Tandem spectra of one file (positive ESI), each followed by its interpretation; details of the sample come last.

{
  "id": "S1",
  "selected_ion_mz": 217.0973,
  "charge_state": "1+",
  "peaks": [[72.045, 20, "C3H6NO+"], [100.040, 100, "C4H6NO2+"], [118.065, 74, "C8H8N+"], [130.065, 62, "C9H8N+"], [157.076, 77, "C10H9N2+"], [158.060, 46, "C10H8NO+"], [171.092, 9, "C11H11N2+"], [175.086, 65, "C10H11N2O+"], [199.086, 8, "C12H11N2O+"], [217.097, 8, "C12H13N2O2+ (precursor)"]]
}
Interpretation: Composition C12H13N2O2+; not identified further. Class: Indoles and derivatives. Elutes at 533 s.

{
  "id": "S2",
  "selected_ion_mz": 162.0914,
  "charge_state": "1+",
  "peaks": [[84.045, 9, "C4H6NO+"], [116.050, 4, "C8H6N+"], [120.045, 6, "C7H6NO+"], [120.081, 38, "C8H10N+"], [130.050, 15], [134.060, 6, "C8H8NO+"], [134.096, 14, "C9H12N+"], [144.066, 5], [144.081, 8, "C10H10N+"], [162.091, 100, "C10H12NO+ (precursor)"]]
}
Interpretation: Composition C10H12NO+; not identified further. Elutes at 533 s.

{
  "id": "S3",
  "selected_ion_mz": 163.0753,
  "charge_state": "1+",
  "peaks": [[79.055, 13, "C6H7+"], [91.055, 10, "C7H7+"], [93.070, 10, "C7H9+"], [103.055, 18, "C8H7+"], [105.070, 12, "C8H9+"], [107.049, 24, "C7H7O+"], [107.086, 12, "C8H11+"], [120.081, 13], [135.081, 21, "C9H11O+"], [163.076, 100, "C10H11O2+ (precursor)"]]
}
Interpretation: Precursor ion composition C10H11O2+; no structure assigned. Elutes at 528 s.

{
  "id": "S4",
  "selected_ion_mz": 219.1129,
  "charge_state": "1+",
  "peaks": [[120.081, 100, "C8H10N+"], [146.096, 12, "C10H12N+"], [174.091, 5, "C11H12NO+"], [191.118, 9, "C11H15N2O+"], [219.113, 11, "C12H15N2O2+ (precursor)"]]
}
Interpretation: Composition C12H15N2O2+; not identified further. Class: Carboxylic acids and derivatives. Elutes at 506 s.
Structure candidates for C12H14N2O2 [M+H]+, most likely first: 0.46 Cyclo(L-Phe-Ala), CC1NC(=O)C(Cc2ccccc2)NC1=O | 0.54 something else

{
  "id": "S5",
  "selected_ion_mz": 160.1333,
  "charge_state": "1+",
  "peaks": [[81.070, 51, "C6H9+"], [86.061, 45, "C4H8NO+"], [95.086, 17, "C7H11+"], [100.076, 30, "C5H10NO+"], [114.128, 28, "C7H16N+"], [130.123, 100, "C7H16NO+"], [132.045, 16], [132.081, 29], [142.123, 40, "C8H16NO+"], [160.133, 52, "C8H18NO2+ (precursor)"]]
}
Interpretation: Composition C8H18NO2+; not identified further. Elutes at 537 s.

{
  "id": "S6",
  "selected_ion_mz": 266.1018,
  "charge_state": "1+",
  "peaks": [[88.040, 40, "C3H6NO2+"], [91.055, 64, "C7H7+"], [102.055, 100, "C4H8NO2+"], [120.081, 11, "C8H10N+"], [121.065, 17, "C8H9O+"], [136.076, 52, "C8H10NO+"], [148.060, 52, "C5H10NO4+"], [206.081, 19, "C11H12NO3+"], [220.097, 30, "C12H14NO3+"], [266.102, 15, "C13H16NO5+ (precursor)"]]
}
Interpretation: Ion C13H16NO5+, likely [M+H]+ of C13H15NO5; structure open. Class: Carboxylic acids and derivatives. Elutes at 548 s.

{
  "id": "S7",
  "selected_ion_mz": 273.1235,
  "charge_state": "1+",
  "peaks": [[86.097, 8, "C5H12N+"], [90.055, 10, "C3H8NO2+"], [137.071, 23, "C7H9N2O+"], [144.066, 9, "C6H10NO3+"], [185.107, 89, "C12H13N2+"], [213.102, 38, "C13H13N2O+"], [227.119, 8, "C14H15N2O+"], [241.049, 10], [255.113, 100, "C15H15N2O2+"], [273.124, 41, "C15H17N2O3+ (precursor)"]]
}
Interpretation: Ion C15H17N2O3+, likely [M+H]+ of C15H16N2O3; structure open. Elutes at 549 s.
Structure candidates for C15H16N2O3 [M+H]+, most likely first: 0.18 5-acetamido-2-(2,5-dimethylpyrrol-1-yl)benzoic acid, CC(=O)Nc1ccc(-n2c(C)ccc2C)c(C(=O)O)c1 | 0.82 something else

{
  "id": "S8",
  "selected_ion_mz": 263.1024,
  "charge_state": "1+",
  "peaks": [[119.049, 14, "C8H7O+"], [130.065, 17, "C9H8N+"], [136.076, 8, "C8H10NO+"], [157.076, 45, "C10H9N2+"], [158.060, 20, "C10H8NO+"], [160.076, 11, "C10H10NO+"], [175.087, 30, "C10H11N2O+"], [203.081, 100, "C11H11N2O2+"], [221.093, 8, "C11H13N2O3+"], [263.105, 13, "C13H15N2O4+ (precursor)"]]
}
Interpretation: Ion C13H15N2O4+, likely [M+H]+ of C13H14N2O4; structure open. Elutes at 523 s.

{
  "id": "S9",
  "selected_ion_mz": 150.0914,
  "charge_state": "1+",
  "peaks": [[79.055, 12, "C6H7+"], [96.045, 6, "C5H6NO+"], [97.011, 6], [106.065, 40, "C7H8N+"], [110.060, 8, "C6H8NO+"], [124.022, 5], [124.076, 6, "C7H10NO+"], [125.006, 7], [134.006, 10], [134.060, 100, "C8H8NO+"]]
}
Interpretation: Composition C9H12NO+; not identified further. Elutes at 531 s.

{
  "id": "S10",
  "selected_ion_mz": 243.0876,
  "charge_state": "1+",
  "peaks": [[86.097, 3], [120.081, 3], [145.076, 3, "C9H9N2+"], [170.071, 3, "C10H8N3+"], [172.006, 2], [172.087, 37, "C10H10N3+"], [198.066, 10, "C11H8N3O+"], [200.082, 5, "C11H10N3O+"], [216.077, 24, "C11H10N3O2+"], [243.088, 100, "C12H11N4O2+ (precursor)"]]
}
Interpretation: [M+H]+, C12H10N4O2, Cc1cc2nc3[nH]c(=O)[nH]c(=O)c3nc2cc1C, lumichrome [level 2]. Compound class: Organoheterocyclic compounds > Pteridines and derivatives. Elutes at 546 s.

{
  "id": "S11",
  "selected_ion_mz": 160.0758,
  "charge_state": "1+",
  "peaks": [[79.055, 28, "C6H7+"], [81.034, 26, "C5H5O+"], [84.045, 20, "C4H6NO+"], [91.055, 8, "C7H7+"], [102.055, 15], [106.066, 76, "C7H8N+"], [120.045, 11, "C7H6NO+"], [130.050, 11], [134.060, 100, "C8H8NO+"], [144.066, 9]]
}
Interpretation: Composition C10H10NO+; not identified further. Elutes at 512 s.

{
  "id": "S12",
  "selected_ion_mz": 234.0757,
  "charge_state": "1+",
  "peaks": [[105.034, 44, "C7H5O+"], [144.044, 21, "C9H6NO+"], [146.060, 15, "C9H8NO+"], [174.055, 10, "C10H8NO2+"], [192.065, 100, "C10H10NO3+"], [198.055, 12, "C12H8NO2+"], [216.066, 19, "C12H10NO3+"], [216.101, 8], [220.060, 28, "C11H10NO4+"], [234.076, 60, "C12H12NO4+ (precursor)"]]
}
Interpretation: Ion C12H12NO4+, likely [M+H]+ of C12H11NO4; structure open. Elutes at 517 s.

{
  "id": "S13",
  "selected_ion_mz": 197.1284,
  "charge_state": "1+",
  "peaks": [[70.066, 7, "C4H8N+"], [72.081, 9, "C4H10N+"], [95.086, 6, "C7H11+"], [99.056, 6, "C4H7N2O+"], [109.101, 9, "C8H13+"], [111.056, 5, "C5H7N2O+"], [136.112, 10, "C9H14N+"], [138.063, 9], [179.118, 36, "C10H15N2O+"], [197.129, 100, "C10H17N2O2+ (precursor)"]]
}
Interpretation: Composition C10H17N2O2+; not identified further. May be an in-source fragment. Elutes at 556 s.

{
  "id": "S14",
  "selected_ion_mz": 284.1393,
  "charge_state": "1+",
  "peaks": [[130.065, 100, "C9H8N+ indolylmethyl (quinolinium)"], [132.081, 6, "C9H10N+"], [170.060, 11, "C11H8NO+"], [284.139, 12, "C16H18N3O2+ (precursor)"]]
}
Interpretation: C16H17N3O2, seen as [M+H]+. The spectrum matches cyclo(L-Trp-L-Pro), O=C1NC(Cc2c[nH]c3ccccc23)C(=O)N2CCCC12 (MSI level 2). (Organic acids and derivatives / Carboxylic acids and derivatives). Elutes at 541 s.

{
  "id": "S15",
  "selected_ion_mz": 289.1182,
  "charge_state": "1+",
  "peaks": [[129.070, 7, "C10H9+"], [130.065, 58, "C9H8N+"], [156.081, 37, "C11H10N+"], [183.092, 9, "C12H11N2+"], [184.076, 100, "C12H10NO+"], [194.060, 8, "C13H8NO+"], [202.086, 7, "C12H12NO2+"], [216.102, 78, "C13H14NO2+"], [272.092, 9, "C15H14NO4+"], [289.119, 10, "C15H17N2O4+ (precursor)"]]
}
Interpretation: Best formula C15H16N2O4 as [M+H]+; not identified further. Elutes at 507 s.

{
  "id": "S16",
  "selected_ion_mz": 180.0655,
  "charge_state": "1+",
  "peaks": [[72.081, 49], [98.060, 52, "C5H8NO+"], [100.040, 100, "C4H6NO2+"], [108.045, 75, "C6H6NO+"], [122.060, 46, "C7H8NO+"], [136.039, 82, "C7H6NO2+"], [136.075, 84, "C8H10NO+"], [137.132, 78], [154.086, 67], [167.003, 55]]
}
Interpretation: Composition C9H10NO3+; not identified further. Elutes at 554 s.

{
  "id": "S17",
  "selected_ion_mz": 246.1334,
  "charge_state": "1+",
  "peaks": [[86.097, 100, "C5H12N+"], [100.040, 24, "C4H6NO2+"], [101.024, 27, "C4H5O3+"], [121.084, 12], [146.117, 12, "C7H16NO2+"], [168.102, 21, "C9H14NO2+"], [186.112, 28, "C9H16NO3+"], [196.133, 18], [214.144, 25], [246.132, 12, "C11H20NO5+ (precursor)"]]
}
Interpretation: Ion C11H20NO5+, likely [M+H]+ of C11H19NO5; structure open. Class: Carboxylic acids and derivatives. Elutes at 545 s.

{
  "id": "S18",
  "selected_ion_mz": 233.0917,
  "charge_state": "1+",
  "peaks": [[70.029, 17, "C3H4NO+"], [86.097, 6], [91.055, 19, "C7H7+"], [98.024, 37, "C4H4NO2+"], [119.049, 17, "C8H7O+"], [120.081, 5, "C8H10N+"], [136.076, 100, "C8H10NO+"], [188.070, 5, "C11H10NO2+"], [215.083, 8], [233.092, 16, "C12H13N2O3+ (precursor)"]]
}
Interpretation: Ion C12H13N2O3+, likely [M+H]+ of C12H12N2O3; structure open. Elutes at 505 s.

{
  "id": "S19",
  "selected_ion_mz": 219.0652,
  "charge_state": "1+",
  "peaks": [[105.070, 10, "C8H9+"], [117.070, 14, "C9H9+"], [120.081, 11], [145.065, 21, "C10H9O+"], [159.117, 9], [163.075, 29, "C10H11O2+"], [173.060, 52, "C11H9O2+"], [191.070, 37, "C11H11O3+"], [201.055, 34, "C12H9O3+"], [219.065, 100, "C12H11O4+ (precursor)"]]
}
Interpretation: Best formula C12H10O4 as [M+H]+; not identified further. Elutes at 548 s.

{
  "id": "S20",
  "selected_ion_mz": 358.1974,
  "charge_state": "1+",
  "peaks": [[70.066, 26, "C4H8N+"], [86.097, 100, "C5H12N+"], [116.071, 87, "C5H10NO2+"], [225.123, 7, "C11H17N2O3+"]]
}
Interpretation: Ion C16H28N3O6+, likely [M+H]+ of C16H27N3O6; structure open. Class: Carboxylic acids and derivatives. Elutes at 506 s.
Structure candidates for C16H27N3O6 [M+H]+, most likely first: 0.12 CCC(C)C(NC(=O)C(CO)NC(C)=O)C(=O)N1CCCC1C(=O)O (in silico) | 0.88 something else

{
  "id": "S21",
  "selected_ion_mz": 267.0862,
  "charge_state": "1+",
  "peaks": [[149.060, 20, "C9H9O2+"], [175.075, 45, "C11H11O2+"], [177.054, 96, "C10H9O3+"], [203.070, 73, "C12H11O3+"], [207.065, 28, "C11H11O4+"], [219.065, 100, "C12H11O4+"], [222.112, 21], [231.065, 85, "C13H11O4+"], [249.075, 79, "C13H13O5+"], [267.086, 28, "C13H15O6+ (precursor)"]]
}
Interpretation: Composition C13H15O6+; not identified further. Elutes at 556 s.

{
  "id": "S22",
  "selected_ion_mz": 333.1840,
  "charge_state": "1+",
  "peaks": [[107.086, 53, "C8H11+"], [121.101, 79, "C9H13+"], [149.133, 100, "C11H17+"], [194.154, 35, "C12H20NO+"], [202.086, 28], [203.090, 46, "C13H15S+"], [252.142, 38, "C14H22NOS+"], [270.152, 31, "C14H24NO2S+"], [298.147, 31, "C15H24NO3S+"], [333.183, 36, "C15H29N2O4S+ (precursor)"]]
}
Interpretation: Ion C15H29N2O4S+, likely [M+H]+ of C15H28N2O4S; structure open. Class: Carboxylic acids and derivatives. Elutes at 507 s.

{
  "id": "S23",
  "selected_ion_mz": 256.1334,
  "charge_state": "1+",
  "peaks": [[101.060, 51, "C5H9O2+"], [102.055, 16, "C4H8NO2+"], [122.060, 15, "C7H8NO+"], [130.065, 22, "C9H8N+"], [168.081, 100, "C12H10N+"], [181.088, 17, "C13H11N+•"], [192.065, 25], [196.112, 74, "C14H14N+"], [210.128, 19, "C15H16N+"], [256.133, 47, "C16H18NO2+ (precursor)"]]
}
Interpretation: Composition C16H18NO2+; not identified further. Elutes at 529 s.
Structure candidates for C16H19NO3 [M+H-H2O]+, most likely first: 0.13 Prodolic acid, CCCC1(CC(=O)O)OCCc2c1[nH]c1ccccc21 | 0.87 something else

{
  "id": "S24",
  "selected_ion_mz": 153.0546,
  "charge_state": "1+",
  "peaks": [[71.050, 16, "C4H7O+"], [79.055, 25, "C6H7+"], [81.034, 13, "C5H5O+"], [81.070, 100, "C6H9+"], [95.050, 27, "C6H7O+"], [95.086, 21], [109.065, 84, "C7H9O+"], [109.101, 53], [111.044, 19, "C6H7O2+"], [127.075, 24]]
}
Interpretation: Composition C8H9O3+; not identified further. Elutes at 531 s.

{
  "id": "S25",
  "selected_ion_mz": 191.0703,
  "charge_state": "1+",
  "peaks": [[79.055, 24, "C6H7+"], [91.055, 62, "C7H7+"], [105.070, 56, "C8H9+"], [119.049, 31, "C8H7O+"], [119.086, 29, "C9H11+"], [133.065, 33, "C9H9O+"], [133.101, 68], [137.060, 38, "C8H9O2+"], [151.076, 24], [165.055, 100, "C9H9O3+"]]
}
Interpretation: Composition C11H11O3+; not identified further. Elutes at 552 s.

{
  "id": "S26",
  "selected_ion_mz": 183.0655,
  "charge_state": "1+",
  "peaks": [[81.070, 33, "C6H9+"], [83.050, 39, "C5H7O+"], [95.050, 37, "C6H7O+"], [95.086, 35, "C7H11+"], [109.065, 30, "C7H9O+"], [110.036, 62, "C6H6O2+•"], [111.044, 90, "C6H7O2+"], [123.044, 32, "C7H7O2+"], [123.081, 51], [183.066, 100, "C9H11O4+ (precursor)"]]
}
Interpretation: Ion C9H11O4+, likely [M+H]+ of C9H10O4; structure open. Elutes at 553 s.
Structure candidates for C9H10O4 [M+H]+, most likely first: 0.16 Hydroxyphenyllactic acid, O=C(O)C(O)Cc1ccc(O)cc1 | 0.10 (4-hydroxyphenyl) 2-hydroxypropanoate, CC(O)C(=O)Oc1ccc(O)cc1 | 0.05 CC(Oc1ccc(O)cc1)C(=O)O | 0.69 something else

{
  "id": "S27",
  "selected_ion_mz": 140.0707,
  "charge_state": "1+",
  "peaks": [[80.050, 8, "C5H6N+"], [84.081, 3, "C5H10N+"], [94.066, 31, "C6H8N+"], [95.050, 5, "C6H7O+"], [98.060, 26, "C5H8NO+"], [110.024, 4, "C5H4NO2+"], [112.076, 5, "C6H10NO+"], [122.060, 57, "C7H8NO+"], [125.047, 5], [140.071, 100, "C7H10NO2+ (precursor)"]]
}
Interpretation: Composition C7H10NO2+; not identified further. Elutes at 538 s.

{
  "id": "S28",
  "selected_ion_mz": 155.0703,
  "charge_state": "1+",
  "peaks": [[71.050, 21, "C4H7O+"], [81.034, 32, "C5H5O+"], [81.070, 34, "C6H9+"], [95.050, 100, "C6H7O+"], [95.086, 21], [109.065, 37, "C7H9O+"], [123.044, 36, "C7H7O2+"], [137.060, 39, "C8H9O2+"], [140.047, 82, "C7H8O3+•"], [155.070, 34, "C8H11O3+ (precursor)"]]
}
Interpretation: C8H11O3+ fits the precursor and fragments; [M+H]+ of C8H10O3. Structure not assigned. Elutes at 512 s.

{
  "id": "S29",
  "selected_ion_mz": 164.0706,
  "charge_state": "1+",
  "peaks": [[91.055, 44, "C7H7+"], [92.058, 25], [95.050, 60, "C6H7O+"], [119.049, 59, "C8H7O+"], [122.068, 26], [123.044, 100, "C7H7O2+"], [137.060, 22, "C8H9O2+"], [137.079, 32], [147.044, 21, "C9H7O2+"], [147.063, 24]]
}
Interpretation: Composition C9H10NO2+; not identified further. Elutes at 505 s.

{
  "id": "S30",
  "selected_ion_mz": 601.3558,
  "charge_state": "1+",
  "peaks": [[84.081, 100, "C5H10N+"], [100.040, 62, "C4H6NO2+"], [102.092, 50, "C5H12NO+"], [138.091, 18, "C8H12NO+"], [154.086, 17, "C8H12NO2+"], [165.102, 20, "C9H13N2O+"], [183.113, 17, "C9H15N2O2+"], [201.123, 62, "C9H17N2O3+"], [401.239, 25, "C18H33N4O6+"], [601.356, 21, "C27H49N6O9+ (precursor)"]]
}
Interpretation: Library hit: deferrioxamine E; C27H48N6O9; [M+H]+; O=C1CCC(=O)N(O)CCCCCNC(=O)CCC(=O)N(O)CCCCCNC(=O)CCC(=O)N(O)CCCCCN1. Belongs to Macrolactams. Elutes at 511 s.

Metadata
Species named by the depositors: Streptomyces
Mass spectrometer: Q Exactive
Run details: extract: methanol; genotype: wild type
Study: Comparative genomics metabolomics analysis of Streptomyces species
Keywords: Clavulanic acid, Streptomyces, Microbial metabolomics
